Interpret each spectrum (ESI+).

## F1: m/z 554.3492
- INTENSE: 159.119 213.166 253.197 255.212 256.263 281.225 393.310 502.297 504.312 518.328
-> Formula only (level 4): ion C30H52NO6S+; adduct uncertain. Elutes at 5.1 min.
Assigned peaks: m/z 159.119 C9H19S+; m/z 213.166 C13H25S+; m/z 256.263 C16H34NO+; m/z 281.225 C21H29+; m/z 502.297 C29H44NO4S+ (loss of CH8O2); m/z 504.312 C29H46NO4S+ (loss of CH6O2); m/z 518.328 C30H48NO4S+ (loss of 2 H2O)

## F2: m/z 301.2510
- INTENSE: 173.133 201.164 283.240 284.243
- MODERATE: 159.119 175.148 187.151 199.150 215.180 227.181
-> Composition C21H33O+; not identified further. Elutes at 5.6 min.
Assigned peaks: m/z 173.133 C13H17+; m/z 175.148 C13H19+; m/z 201.164 C15H21+; m/z 215.180 C16H23+ (loss of C5H10O); m/z 227.181 C17H23+ (loss of C4H10O); m/z 283.240 C21H31+ (loss of H2O)

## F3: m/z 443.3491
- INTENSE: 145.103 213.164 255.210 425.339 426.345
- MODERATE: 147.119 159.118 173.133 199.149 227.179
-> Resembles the [M+H-2H2O]+ spectrum of trihydroxycholestanoic acid (CC(CCCC(C)C1CCC2C3C(O)CC4CC(O)CCC4(C)C3CC(O)C12C)C(=O)O, m/z 415.3207); the precursor differs by +C2H4. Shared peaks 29, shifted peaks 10. Ion formula C29H47O3+. Elutes at 6.0 min.
Assigned peaks: m/z 159.118 C12H15+; m/z 173.133 C13H17+; m/z 199.149 C15H19+; m/z 213.164 C16H21+; m/z 227.179 C17H23+; m/z 255.210 C19H27+; m/z 425.339 C29H45O2+ (loss of H2O)

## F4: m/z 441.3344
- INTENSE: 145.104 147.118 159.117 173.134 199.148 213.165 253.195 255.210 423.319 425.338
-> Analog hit: Anhydroscymnol | CC(CCC1OCC1CO)C1CCC2C3C(O)CC4CC(O)CCC4(C)C3CC(O)C12C | [M+H-2H2O]+ | delta +26.0157 | +C2H2. (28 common, 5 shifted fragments) Ion formula C29H45O3+. The scaffold is a hypothesis. Elutes at 6.1 min.
Assigned peaks: m/z 147.118 C11H15+; m/z 159.117 C12H15+; m/z 199.148 C15H19+; m/z 213.165 C16H21+; m/z 253.195 C19H25+; m/z 255.210 C19H27+

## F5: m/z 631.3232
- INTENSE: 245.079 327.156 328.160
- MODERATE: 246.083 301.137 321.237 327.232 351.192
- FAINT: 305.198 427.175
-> Composition C36H48NaO8+; not identified further. Elutes at 6.7 min.
Assigned peaks: m/z 305.198 C15H29O6+; m/z 321.237 C18H34NaO3+

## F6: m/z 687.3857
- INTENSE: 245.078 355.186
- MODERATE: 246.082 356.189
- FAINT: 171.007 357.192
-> Composition C40H56NaO8+; not identified further. Elutes at 7.2 min.
Assigned peaks: m/z 355.186 C20H28NaO4+

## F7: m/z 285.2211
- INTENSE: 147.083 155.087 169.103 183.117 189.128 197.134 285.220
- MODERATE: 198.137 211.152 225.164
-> Composition C20H29O+; not identified further. Elutes at 7.2 min.
Assigned peaks: m/z 155.087 C12H11+; m/z 183.117 C14H15+; m/z 189.128 C13H17O+ (loss of C7H12); m/z 197.134 C15H17+ (loss of C5H12O); m/z 225.164 C17H21+ (loss of C3H8O); m/z 285.220 C20H29O+ precursor

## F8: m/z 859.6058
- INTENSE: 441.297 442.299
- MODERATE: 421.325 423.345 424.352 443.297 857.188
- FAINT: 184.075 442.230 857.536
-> Composition C52H84NaO8+; not identified further. Elutes at 8.7 min.
Assigned peaks: m/z 421.325 C24H46NaO4+

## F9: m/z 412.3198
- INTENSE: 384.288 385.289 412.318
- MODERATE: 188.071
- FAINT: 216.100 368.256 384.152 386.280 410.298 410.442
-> Composition C27H42NO2+; not identified further. Elutes at 9.0 min.
Assigned peaks: m/z 188.071 C11H10NO2+; m/z 384.288 C25H38NO2+ (loss of C2H4); m/z 412.318 C27H42NO2+ precursor

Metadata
Source given for the study: animalia
Acquired on: maXis
Preparation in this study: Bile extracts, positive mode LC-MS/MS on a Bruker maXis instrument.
Material: bile
Method: positive mode LC-MS/MS, maXis
Study: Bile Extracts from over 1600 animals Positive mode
